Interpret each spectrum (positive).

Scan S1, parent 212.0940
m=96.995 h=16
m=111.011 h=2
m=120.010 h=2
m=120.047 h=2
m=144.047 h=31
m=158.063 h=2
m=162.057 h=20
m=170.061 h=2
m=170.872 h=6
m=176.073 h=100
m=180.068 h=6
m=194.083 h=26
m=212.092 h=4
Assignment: Likely formula C7H17NO4S ([M+H]+, ion C7H18NO4S+). Confidence 0.90. It comes off at 39 s.
Fragment ions: 212.092 = C7H18NO4S+ precursor; 194.083 = C7H16NO3S+ (H2O lost); 180.068 = C6H14NO3S+ (CH4O lost); 176.073 = C7H14NO2S+ (2 H2O lost); 162.057 = C6H12NO2S+ (CH6O2 lost); 144.047 = C6H10NOS+ (CH8O3 lost); 96.995 = CH5O3S+

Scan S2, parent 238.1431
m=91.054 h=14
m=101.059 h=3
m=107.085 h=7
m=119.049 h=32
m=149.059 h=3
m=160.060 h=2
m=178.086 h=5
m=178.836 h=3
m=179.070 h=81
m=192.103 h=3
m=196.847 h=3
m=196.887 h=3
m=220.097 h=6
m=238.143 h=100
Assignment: The ion is C13H20NO3+. Confidence 1.00. It comes off at 42 s.
Fragment ions: 238.143 = C13H20NO3+ precursor; 179.070 = C10H11O3+ (C3H9N lost); 178.086 = C10H12NO2+ (C3H8O lost); 119.049 = C8H7O+; 107.085 = C8H11+; 91.054 = C7H7+

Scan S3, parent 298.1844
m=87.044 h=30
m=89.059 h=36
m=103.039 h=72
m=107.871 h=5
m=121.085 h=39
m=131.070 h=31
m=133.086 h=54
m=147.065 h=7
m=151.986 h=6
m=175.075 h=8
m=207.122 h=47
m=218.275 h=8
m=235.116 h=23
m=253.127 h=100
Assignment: Likely formula C12H24O7 ([M+NH4]+, ion C12H28NO7+). Confidence 0.97. It comes off at 147 s.
Candidates for C12H24O7 [M+NH4]+, with the chance of each: CCOC(=O)COCCOCCOCCOCCO (0.48); none of these (0.52)
Fragment ions: 253.127 = C10H21O7+ (C2H7N lost); 235.116 = C10H19O6+ (C2H9NO lost); 207.122 = C9H19O5+ (C3H9NO2 lost); 147.065 = C6H11O4+; 133.086 = C6H13O3+; 131.070 = C6H11O3+; 121.085 = C5H13O3+; 103.039 = C4H7O3+; 89.059 = C4H9O2+; 87.044 = C4H7O2+

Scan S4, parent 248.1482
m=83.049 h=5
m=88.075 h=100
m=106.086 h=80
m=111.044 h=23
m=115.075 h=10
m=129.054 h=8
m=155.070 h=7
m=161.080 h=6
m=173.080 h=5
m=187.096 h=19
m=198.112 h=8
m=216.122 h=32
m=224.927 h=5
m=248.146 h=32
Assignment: Likely formula C11H21NO5 ([M+H]+, ion C11H22NO5+). Confidence 1.00. It comes off at 182 s.
Candidates for C11H21NO5 [M+H]+, with the chance of each: 7-[bis(2-hydroxyethyl)amino]-7-oxoheptanoic acid, O=C(O)CCCCCC(=O)N(CCO)CCO (0.08); O=C(O)CCCCCC(=O)OCCNCCO (in silico) (0.06); none of these (0.86)
Fragment ions: 248.146 = C11H22NO5+ precursor; 216.122 = C10H18NO4+ (CH4O lost); 198.112 = C10H16NO3+ (CH6O2 lost); 187.096 = C9H15O4+ (C2H7NO lost); 173.080 = C8H13O4+ (C3H9NO lost); 161.080 = C7H13O4+ (C4H9NO lost); 155.070 = C8H11O3+ (C3H11NO2 lost); 129.054 = C6H9O3+; 115.075 = C6H11O2+; 111.044 = C6H7O2+; 106.086 = C4H12NO2+; 88.075 = C4H10NO+; 83.049 = C5H7O+

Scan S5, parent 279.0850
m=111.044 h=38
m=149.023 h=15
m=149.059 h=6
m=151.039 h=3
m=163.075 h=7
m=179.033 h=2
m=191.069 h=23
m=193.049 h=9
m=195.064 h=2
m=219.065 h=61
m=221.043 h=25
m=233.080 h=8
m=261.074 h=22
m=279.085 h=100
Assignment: Likely formula C14H14O6 ([M+H]+, ion C14H15O6+). Confidence 0.95. It comes off at 184 s.
Fragment ions: 279.085 = C14H15O6+ precursor; 261.074 = C14H13O5+ (H2O lost); 233.080 = C13H13O4+ (CH2O2 lost); 221.043 = C11H9O5+ (C3H6O lost); 219.065 = C12H11O4+ (C2H4O2 lost); 193.049 = C10H9O4+ (C4H6O2 lost); 191.069 = C11H11O3+ (C3H4O3 lost); 179.033 = C9H7O4+; 163.075 = C10H11O2+; 151.039 = C8H7O3+; 149.059 = C9H9O2+; 149.023 = C8H5O3+; 111.044 = C6H7O2+

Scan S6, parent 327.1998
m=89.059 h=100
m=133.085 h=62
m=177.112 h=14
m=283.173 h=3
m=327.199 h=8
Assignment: The ion is C14H31O8+. Class: Organooxygen compounds. Confidence 1.00. It comes off at 192 s.
Fragment ions: 327.199 = C14H31O8+ precursor; 177.112 = C8H17O4+; 133.085 = C6H13O3+; 89.059 = C4H9O2+

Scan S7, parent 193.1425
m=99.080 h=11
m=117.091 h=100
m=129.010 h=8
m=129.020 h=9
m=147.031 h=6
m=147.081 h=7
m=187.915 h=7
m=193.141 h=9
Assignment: Likely formula C9H20O4 ([M+H]+, ion C9H21O4+). Confidence 0.96. It comes off at 195 s.
Fragment ions: 193.141 = C9H21O4+ precursor; 117.091 = C6H13O2+ (C3H8O2 lost); 99.080 = C6H11O+ (C3H10O3 lost)

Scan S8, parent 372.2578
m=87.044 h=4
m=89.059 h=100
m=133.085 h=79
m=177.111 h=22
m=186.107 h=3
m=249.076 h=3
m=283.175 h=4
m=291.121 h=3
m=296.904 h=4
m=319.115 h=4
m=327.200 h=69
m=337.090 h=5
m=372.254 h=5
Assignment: Likely formula C16H34O8 ([M+NH4]+, ion C16H38NO8+). Confidence 0.95. It comes off at 195 s.
Candidates for C16H34O8 [M+NH4]+, with the chance of each: CCOCCOCCOCCOCCOCCOCCOCCO (0.20); none of these (0.80)
Fragment ions: 372.254 = C16H38NO8+ precursor; 327.200 = C14H31O8+ (C2H7N lost); 177.111 = C8H17O4+; 133.085 = C6H13O3+; 89.059 = C4H9O2+

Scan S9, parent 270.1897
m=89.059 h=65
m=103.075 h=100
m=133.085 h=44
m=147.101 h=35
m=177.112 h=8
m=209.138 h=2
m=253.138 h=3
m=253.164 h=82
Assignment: [M+NH4]+ of C11H24O6: 2,5,8,11,14-Pentaoxahexadecan-16-ol, COCCOCCOCCOCCOCCO. Confidence 0.95. It comes off at 196 s.
Candidates for C11H24O6 [M+NH4]+, with the chance of each: 2,5,8,11,14-Pentaoxahexadecan-16-ol, COCCOCCOCCOCCOCCO (0.95); none of these (0.05)
Fragment ions: 253.164 = C11H25O6+ (NH3 lost); 177.112 = C8H17O4+ (C3H11NO2 lost); 147.101 = C7H15O3+ (piece *CCOCCOCCOC); 133.085 = C6H13O3+; 103.075 = C5H11O2+ (piece *CCOCCOC); 89.059 = C4H9O2+

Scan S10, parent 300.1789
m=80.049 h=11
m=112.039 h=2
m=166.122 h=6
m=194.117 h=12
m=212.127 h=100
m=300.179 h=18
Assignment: The ion is C15H26NO5+. Confidence 0.99. It comes off at 227 s.
Fragment ions: 300.179 = C15H26NO5+ precursor; 212.127 = C11H18NO3+ (C4H8O2 lost); 194.117 = C11H16NO2+; 166.122 = C10H16NO+; 80.049 = C5H6N+

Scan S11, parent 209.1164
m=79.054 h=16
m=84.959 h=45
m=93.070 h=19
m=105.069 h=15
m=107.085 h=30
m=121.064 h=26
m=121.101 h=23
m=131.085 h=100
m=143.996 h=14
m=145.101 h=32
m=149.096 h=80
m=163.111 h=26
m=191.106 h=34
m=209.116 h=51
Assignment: The ion is C12H17O3+. Confidence 1.00. It comes off at 239 s.
Candidates, with the chance of each: 12-hydroxyjasmonic acid, O=C(O)CC1CCC(=O)C1CC=CCCO as [M+H-H2O]+ (0.08); 4'-hydroxyjasmonic acid, CC(O)C=CCC1C(=O)CCC1CC(=O)O as [M+H-H2O]+ (0.04); 2-[4-oxo-5-[(Z)-pent-2-enyl]cyclopent-2-en-1-yl]acetic acid, CCC=CCC1C(=O)C=CC1CC(=O)O as [M+H]+ (0.04); none of these (0.84)
Fragment ions: 209.116 = C12H17O3+ precursor; 191.106 = C12H15O2+ (H2O lost); 163.111 = C11H15O+ (CH2O2 lost); 149.096 = C10H13O+ (C2H4O2 lost); 145.101 = C11H13+ (CH2O2 + H2O lost); 131.085 = C10H11+ (C2H6O3 lost); 121.101 = C9H13+ (C3H4O3 lost); 121.064 = C8H9O+ (C4H8O2 lost); 107.085 = C8H11+; 105.069 = C8H9+; 93.070 = C7H9+; 79.054 = C6H7+

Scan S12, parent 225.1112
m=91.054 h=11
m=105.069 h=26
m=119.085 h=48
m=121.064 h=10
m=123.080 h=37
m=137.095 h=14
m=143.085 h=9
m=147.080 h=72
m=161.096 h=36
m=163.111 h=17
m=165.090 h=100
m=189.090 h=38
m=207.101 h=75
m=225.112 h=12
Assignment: Likely formula C12H16O4 ([M+H]+, ion C12H17O4+). Confidence 0.87. It comes off at 243 s.
Fragment ions: 225.112 = C12H17O4+ precursor; 207.101 = C12H15O3+ (H2O lost); 189.090 = C12H13O2+ (2 H2O lost); 165.090 = C10H13O2+ (C2H4O2 lost); 163.111 = C11H15O+ (CH2O3 lost); 161.096 = C11H13O+ (CH2O2 + H2O lost); 147.080 = C10H11O+ (C2H6O3 lost); 143.085 = C11H11+ (CH6O4 lost); 137.095 = C9H13O+ (C3H4O3 lost); 123.080 = C8H11O+; 121.064 = C8H9O+; 119.085 = C9H11+; 105.069 = C8H9+; 91.054 = C7H7+

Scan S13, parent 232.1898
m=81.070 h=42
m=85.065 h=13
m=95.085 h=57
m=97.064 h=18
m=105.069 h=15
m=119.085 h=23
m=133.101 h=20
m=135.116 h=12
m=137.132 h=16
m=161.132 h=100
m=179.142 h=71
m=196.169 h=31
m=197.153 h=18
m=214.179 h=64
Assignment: The ion is C12H26NO3+. Confidence 0.97. It comes off at 259 s.
Fragment ions: 214.179 = C12H24NO2+ (H2O lost); 197.153 = C12H21O2+ (H2O + NH3 lost); 196.169 = C12H22NO+ (2 H2O lost); 179.142 = C12H19O+ (2 H2O + NH3 lost); 161.132 = C12H17+ (H9NO3 lost); 137.132 = C10H17+ (C2H9NO3 lost); 135.116 = C10H15+ (C2H11NO3 lost); 133.101 = C10H13+ (C2H13NO3 lost); 119.085 = C9H11+; 105.069 = C8H9+; 97.064 = C6H9O+; 95.085 = C7H11+; 85.065 = C5H9O+; 81.070 = C6H9+

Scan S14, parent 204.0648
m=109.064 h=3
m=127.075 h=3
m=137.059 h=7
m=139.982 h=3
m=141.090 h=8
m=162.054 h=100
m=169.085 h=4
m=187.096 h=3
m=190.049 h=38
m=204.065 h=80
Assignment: Likely formula C11H9NO3 ([M+H]+, ion C11H10NO3+). Confidence 0.96. It comes off at 259 s.
Candidates for C11H9NO3 [M+H]+, with the chance of each: methyl 4-oxo-1H-quinoline-2-carboxylate, COC(=O)c1cc(=O)c2ccccc2[nH]1 (0.25); none of these (0.75)
Fragment ions: 204.065 = C11H10NO3+ precursor; 190.049 = C10H8NO3+ (CH2 lost); 162.054 = C9H8NO2+ (C2H2O lost); 137.059 = C8H9O2+ (C3HNO lost)

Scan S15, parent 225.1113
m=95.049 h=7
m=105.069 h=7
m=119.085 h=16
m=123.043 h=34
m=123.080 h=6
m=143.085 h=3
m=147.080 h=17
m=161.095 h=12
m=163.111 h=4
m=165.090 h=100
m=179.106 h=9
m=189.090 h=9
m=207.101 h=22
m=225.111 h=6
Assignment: The ion is C12H17O4+. Confidence 1.00. It comes off at 264 s.
Fragment ions: 225.111 = C12H17O4+ precursor; 207.101 = C12H15O3+ (H2O lost); 189.090 = C12H13O2+ (2 H2O lost); 179.106 = C11H15O2+ (CH2O2 lost); 165.090 = C10H13O2+ (C2H4O2 lost); 163.111 = C11H15O+ (CH2O3 lost); 161.095 = C11H13O+ (CH2O2 + H2O lost); 147.080 = C10H11O+ (C2H6O3 lost); 123.080 = C8H11O+; 123.043 = C7H7O2+; 119.085 = C9H11+; 105.069 = C8H9+; 95.049 = C6H7O+

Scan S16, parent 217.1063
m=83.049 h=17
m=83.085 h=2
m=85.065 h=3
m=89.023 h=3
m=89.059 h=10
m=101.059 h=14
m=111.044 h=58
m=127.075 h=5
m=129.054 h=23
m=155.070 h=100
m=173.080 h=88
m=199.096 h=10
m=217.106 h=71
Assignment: The ion is C10H17O5+. Confidence 0.99. It comes off at 274 s.
Fragment ions: 217.106 = C10H17O5+ precursor; 199.096 = C10H15O4+ (H2O lost); 173.080 = C8H13O4+ (C2H4O lost); 155.070 = C8H11O3+ (C2H6O2 lost); 129.054 = C6H9O3+ (C4H8O2 lost); 127.075 = C7H11O2+ (C3H6O3 lost); 111.044 = C6H7O2+; 101.059 = C5H9O2+; 89.059 = C4H9O2+; 83.049 = C5H7O+

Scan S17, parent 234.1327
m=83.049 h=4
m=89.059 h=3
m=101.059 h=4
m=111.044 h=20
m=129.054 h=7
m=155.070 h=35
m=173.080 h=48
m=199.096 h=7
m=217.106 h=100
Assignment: The ion is C10H20NO5+. Confidence 1.00. It comes off at 274 s.
Fragment ions: 217.106 = C10H17O5+ (NH3 lost); 199.096 = C10H15O4+ (H2O + NH3 lost); 173.080 = C8H13O4+ (C2H7NO lost); 155.070 = C8H11O3+ (C2H9NO2 lost); 129.054 = C6H9O3+; 111.044 = C6H7O2+

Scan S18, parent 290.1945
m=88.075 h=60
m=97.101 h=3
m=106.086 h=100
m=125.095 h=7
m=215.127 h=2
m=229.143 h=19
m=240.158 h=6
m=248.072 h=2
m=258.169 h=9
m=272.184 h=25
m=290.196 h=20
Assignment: Likely formula C14H27NO5 ([M+H]+, ion C14H28NO5+). Confidence 1.00. It comes off at 324 s.
Candidates for C14H27NO5 [M+H]+, with the chance of each: O=C(O)CCCCCCCCC(=O)OCCNCCO (in silico) (0.11); none of these (0.89)
Fragment ions: 290.196 = C14H28NO5+ precursor; 272.184 = C14H26NO4+ (H2O lost); 258.169 = C13H24NO4+ (CH4O lost); 240.158 = C13H22NO3+ (CH6O2 lost); 229.143 = C12H21O4+ (C2H7NO lost); 125.095 = C8H13O+; 106.086 = C4H12NO2+; 88.075 = C4H10NO+

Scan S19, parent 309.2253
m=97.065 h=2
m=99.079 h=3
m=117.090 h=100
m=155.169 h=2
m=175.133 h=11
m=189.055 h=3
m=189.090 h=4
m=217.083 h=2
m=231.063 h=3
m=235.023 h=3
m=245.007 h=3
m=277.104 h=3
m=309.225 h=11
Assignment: Likely formula C15H32O6 ([M+H]+, ion C15H33O6+). Class: Organooxygen compounds. Confidence 0.97. It comes off at 329 s.
Candidates for C15H32O6 [M+H]+, with the chance of each: PPG (5), CC(O)COC(C)COC(C)COC(C)COC(C)CO (0.20); OCCCOCCCOCCCOCCCOCCCO (0.10); CC(O)COCC(C)OC(C)COCC(C)OC(C)CO (0.08); CC(O)COC(C)COCC(C)OCC(C)OCC(C)O (0.05); CC(O)COCC(C)OCC(C)OCC(C)OCC(C)O (in silico) (0.03); none of these (0.54)
Fragment ions: 309.225 = C15H33O6+ precursor; 175.133 = C9H19O3+; 117.090 = C6H13O2+

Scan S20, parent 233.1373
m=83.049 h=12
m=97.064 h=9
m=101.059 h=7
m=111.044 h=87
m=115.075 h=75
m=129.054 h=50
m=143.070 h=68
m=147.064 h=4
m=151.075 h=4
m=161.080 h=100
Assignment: Likely formula C11H20O5 ([M+H]+, ion C11H21O5+). Confidence 1.00. It comes off at 337 s.
Candidates for C11H20O5 [M+H]+, with the chance of each: 6-O-(4-hydroxybutyl) 1-O-methyl hexanedioate, COC(=O)CCCCC(=O)OCCCCO (0.26); 7-(4-hydroxybutoxy)-7-oxoheptanoic acid, O=C(O)CCCCCC(=O)OCCCCO (0.16); neopentyl glycol adipate, CC(C)(CO)COC(=O)CCCCC(=O)O (0.03); none of these (0.55)
Fragment ions: 161.080 = C7H13O4+ (C4H8O lost); 147.064 = C6H11O4+ (C5H10O lost); 143.070 = C7H11O3+ (C4H10O2 lost); 129.054 = C6H9O3+; 115.075 = C6H11O2+; 111.044 = C6H7O2+; 101.059 = C5H9O2+; 97.064 = C6H9O+; 83.049 = C5H7O+

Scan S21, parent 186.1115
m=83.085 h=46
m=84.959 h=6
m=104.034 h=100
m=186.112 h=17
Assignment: Likely formula C9H15NO3 ([M+H]+, ion C9H16NO3+). Class: Carboxylic acids and derivatives. Confidence 0.92. It comes off at 343 s.
Fragment ions: 186.112 = C9H16NO3+ precursor; 104.034 = C3H6NO3+ (C6H10 lost); 83.085 = C6H11+

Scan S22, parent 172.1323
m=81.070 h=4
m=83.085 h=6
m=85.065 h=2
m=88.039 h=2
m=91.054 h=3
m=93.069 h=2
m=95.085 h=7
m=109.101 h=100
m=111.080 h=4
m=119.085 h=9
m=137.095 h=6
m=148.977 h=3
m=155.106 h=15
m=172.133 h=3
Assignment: Likely formula C9H14O2 ([M+NH4]+, ion C9H18NO2+). Confidence 0.83. It comes off at 346 s.
Fragment ions: 172.133 = C9H18NO2+ precursor; 155.106 = C9H15O2+ (NH3 lost); 137.095 = C9H13O+ (H2O + NH3 lost); 119.085 = C9H11+ (2 H2O + NH3 lost); 111.080 = C7H11O+ (C2H7NO lost); 109.101 = C8H13+ (CH5NO2 lost); 95.085 = C7H11+ (C2H7NO2 lost); 83.085 = C6H11+ (C3H7NO2 lost); 81.070 = C6H9+ (C3H9NO2 lost)

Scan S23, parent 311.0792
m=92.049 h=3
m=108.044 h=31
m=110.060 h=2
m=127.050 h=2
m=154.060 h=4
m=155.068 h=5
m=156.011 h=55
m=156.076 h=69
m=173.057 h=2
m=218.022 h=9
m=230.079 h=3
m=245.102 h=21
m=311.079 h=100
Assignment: C12H14N4O4S, seen as [M+H]+. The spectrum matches Sulfadimethoxine, COc1cc(NS(=O)(=O)c2ccc(N)cc2)nc(OC)n1 (MSI level 2). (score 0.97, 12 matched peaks). It comes off at 371 s.
Fragment ions: 311.079 = C12H15N4O4S+ precursor; 245.102 = C12H13N4O2+ (H2O2S lost); 218.022 = C6H8N3O4S+ (piece *S(=O)(=O)Nc1cc(OC)nc(OC)n1); 156.076 = C6H10N3O2+ (piece *Nc1cc(OC)nc(OC)n1); 156.011 = C6H6NO2S+ (piece *S(=O)(=O)c1ccc(N)cc1); 154.060 = C6H8N3O2+ (piece *Nc1cc(OC)nc(OC)n1); 127.050 = C5H7N2O2+; 110.060 = C6H8NO+; 108.044 = C6H6NO+; 92.049 = C6H6N+ (piece *c1ccc(N)cc1)

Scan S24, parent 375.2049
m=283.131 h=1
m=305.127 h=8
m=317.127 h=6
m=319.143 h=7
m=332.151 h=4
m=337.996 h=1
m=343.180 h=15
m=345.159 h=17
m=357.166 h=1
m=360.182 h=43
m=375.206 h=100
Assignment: The ion is C24H27N2O2+. Confidence 0.99. It comes off at 421 s.
Fragment ions: 375.206 = C24H27N2O2+ precursor; 360.182 = C23H24N2O2+•; 345.159 = C22H21N2O2+ (C2H6 lost); 343.180 = C23H23N2O+ (CH4O lost); 319.143 = C20H19N2O2+ (C4H8 lost); 317.127 = C20H17N2O2+ (C4H10 lost); 305.127 = C19H17N2O2+ (C5H10 lost)

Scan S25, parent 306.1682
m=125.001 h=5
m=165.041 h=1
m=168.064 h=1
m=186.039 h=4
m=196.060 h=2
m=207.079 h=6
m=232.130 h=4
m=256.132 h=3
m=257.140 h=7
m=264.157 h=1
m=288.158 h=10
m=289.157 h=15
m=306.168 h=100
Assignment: Unknown. It comes off at 426 s.

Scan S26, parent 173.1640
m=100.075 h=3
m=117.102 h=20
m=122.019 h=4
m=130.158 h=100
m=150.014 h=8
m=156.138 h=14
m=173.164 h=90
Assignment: Likely formula C9H20N2O ([M+H]+, ion C9H21N2O+). Class: Organic carbonic acids and derivatives. Confidence 0.99. It comes off at 429 s.
Candidates for C9H20N2O [M+H]+, with the chance of each: 1,1-dibutylurea, CCCCN(CCCC)C(N)=O (0.46); none of these (0.54)
Fragment ions: 173.164 = C9H21N2O+ precursor; 156.138 = C9H18NO+ (NH3 lost); 130.158 = C8H20N+ (HNCO lost); 117.102 = C5H13N2O+ (C4H8 lost)

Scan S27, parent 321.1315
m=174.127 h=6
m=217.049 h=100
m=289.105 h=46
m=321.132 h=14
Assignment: Likely formula C17H20O6 ([M+H]+, ion C17H21O6+). Confidence 0.92. It comes off at 457 s.
Fragment ions: 321.132 = C17H21O6+ precursor; 289.105 = C16H17O5+ (CH4O lost); 217.049 = C12H9O4+

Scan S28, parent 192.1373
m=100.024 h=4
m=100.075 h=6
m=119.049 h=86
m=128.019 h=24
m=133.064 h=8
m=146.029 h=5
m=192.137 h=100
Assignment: The ion is C12H18NO+. Class: Benzene and substituted derivatives. Confidence 1.00. It comes off at 469 s.
Fragment ions: 192.137 = C12H18NO+ precursor; 133.064 = C9H9O+ (C3H9N lost); 119.049 = C8H7O+ (C4H11N lost); 100.075 = C5H10NO+ (C7H8 lost)

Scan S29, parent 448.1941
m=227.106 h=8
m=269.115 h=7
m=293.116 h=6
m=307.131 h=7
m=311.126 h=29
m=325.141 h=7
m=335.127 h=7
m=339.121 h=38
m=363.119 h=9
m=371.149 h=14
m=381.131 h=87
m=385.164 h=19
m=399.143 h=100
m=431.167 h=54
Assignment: Likely formula C23H26O8 ([M+NH4]+, ion C23H30NO8+). Confidence 0.99. It comes off at 473 s.
Fragment ions: 431.167 = C23H27O8+ (NH3 lost); 399.143 = C22H23O7+ (CH7NO lost); 385.164 = C22H25O6+ (CH5NO2 lost); 381.131 = C22H21O6+ (CH9NO2 lost); 371.149 = C21H23O6+ (C2H7NO2 lost); 339.121 = C20H19O5+; 335.127 = C21H19O4+; 325.141 = C20H21O4+; 311.126 = C19H19O4+; 307.131 = C20H19O3+; 269.115 = C17H17O3+; 227.106 = C15H15O2+

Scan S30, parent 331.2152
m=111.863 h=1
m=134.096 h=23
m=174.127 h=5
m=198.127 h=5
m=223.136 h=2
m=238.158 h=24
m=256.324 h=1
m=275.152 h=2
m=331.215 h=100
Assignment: The ion is C23H27N2+. Confidence 1.00. It comes off at 476 s.
Fragment ions: 331.215 = C23H27N2+ precursor; 275.152 = C19H19N2+ (C4H8 lost); 238.158 = C17H20N+ (C6H7N lost); 198.127 = C14H16N+; 174.127 = C12H16N+; 134.096 = C9H12N+

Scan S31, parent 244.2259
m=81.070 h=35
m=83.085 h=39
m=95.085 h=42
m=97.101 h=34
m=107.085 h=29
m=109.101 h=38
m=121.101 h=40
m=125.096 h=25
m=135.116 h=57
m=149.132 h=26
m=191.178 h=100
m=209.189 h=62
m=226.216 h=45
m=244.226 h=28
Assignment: The ion is C14H30NO2+. Confidence 1.00. It comes off at 499 s.
Fragment ions: 244.226 = C14H30NO2+ precursor; 226.216 = C14H28NO+ (H2O lost); 209.189 = C14H25O+ (H2O + NH3 lost); 191.178 = C14H23+ (2 H2O + NH3 lost); 149.132 = C11H17+ (C3H13NO2 lost); 125.096 = C8H13O+; 121.101 = C9H13+; 109.101 = C8H13+; 107.085 = C8H11+; 97.101 = C7H13+; 95.085 = C7H11+; 83.085 = C6H11+; 81.070 = C6H9+

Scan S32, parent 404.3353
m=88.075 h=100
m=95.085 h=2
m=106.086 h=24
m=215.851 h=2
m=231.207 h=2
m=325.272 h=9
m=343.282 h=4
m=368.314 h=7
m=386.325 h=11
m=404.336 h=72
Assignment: Likely formula C22H45NO5 ([M+H]+, ion C22H46NO5+). Confidence 0.97. It comes off at 504 s.
Candidates for C22H45NO5 [M+H]+, with the chance of each: CCCCCCCCC(O)C(O)CCCCCCCC(=O)N(CCO)CCO (in silico) (0.15); none of these (0.85)
Fragment ions: 404.336 = C22H46NO5+ precursor; 386.325 = C22H44NO4+ (H2O lost); 368.314 = C22H42NO3+ (2 H2O lost); 343.282 = C20H39O4+ (C2H7NO lost); 325.272 = C20H37O3+ (C2H9NO2 lost); 106.086 = C4H12NO2+; 88.075 = C4H10NO+

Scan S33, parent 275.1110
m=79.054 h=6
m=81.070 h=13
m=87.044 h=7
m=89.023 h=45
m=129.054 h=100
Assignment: Best ion formula, uncertain: C12H19O7+. This ion alone may not settle the call. Confidence 0.65. It comes off at 508 s.
Fragment ions: 129.054 = C6H9O3+; 89.023 = C3H5O3+; 87.044 = C4H7O2+; 81.070 = C6H9+; 79.054 = C6H7+

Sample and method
Source given for the study: environmental samples
Instrument: Q Exactive
Sample metadata: setting: Amazon rain-forest soil; material: soil dissolved organic matter; method: C18 reverse phase, positive mode, Q Exactive; extract: solid phase extraction (PPL), methanol
Title: Soil DOM
